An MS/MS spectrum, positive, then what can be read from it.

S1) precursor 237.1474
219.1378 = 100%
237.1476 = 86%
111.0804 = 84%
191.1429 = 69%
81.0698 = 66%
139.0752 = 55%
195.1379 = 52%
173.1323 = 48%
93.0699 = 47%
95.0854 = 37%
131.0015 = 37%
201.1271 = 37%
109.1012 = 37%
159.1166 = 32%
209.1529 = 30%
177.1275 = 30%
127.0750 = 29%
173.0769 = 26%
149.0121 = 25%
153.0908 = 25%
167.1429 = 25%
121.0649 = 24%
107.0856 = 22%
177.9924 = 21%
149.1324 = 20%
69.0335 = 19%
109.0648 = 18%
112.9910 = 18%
Ion formula C14H21O3+; adduct and structure open. tR 4.6 min.
Fragment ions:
  m/z 69.0335 C4H5O+
  m/z 81.0698 C6H9+
  m/z 93.0699 C7H9+
  m/z 95.0854 C7H11+
  m/z 107.0856 C8H11+
  m/z 109.0648 C7H9O+
  m/z 109.1012 C8H13+
  m/z 111.0804 C7H11O+
  m/z 121.0649 C8H9O+
  m/z 127.0750 C7H11O2+
  m/z 139.0752 C8H11O2+ loss of C6H10O
  m/z 149.1324 C11H17+ loss of C3H4O3
  m/z 153.0908 C9H13O2+ loss of C5H8O
  m/z 159.1166 C12H15+ loss of C2H6O3
  m/z 167.1429 C11H19O+ loss of C3H2O2
  m/z 173.1323 C13H17+ loss of CH2O2 + H2O
  m/z 177.1275 C12H17O+ loss of C2H4O2
  m/z 191.1429 C13H19O+ loss of CH2O2
  m/z 195.1379 C12H19O2+ loss of C2H2O
  m/z 201.1271 C14H17O+ loss of 2 H2O
  m/z 209.1529 C13H21O2+ loss of CO
  m/z 219.1378 C14H19O2+ loss of H2O
  m/z 237.1476 precursor

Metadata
Organism: Equus quagga boehmi
MS platform: Q Exactive
Run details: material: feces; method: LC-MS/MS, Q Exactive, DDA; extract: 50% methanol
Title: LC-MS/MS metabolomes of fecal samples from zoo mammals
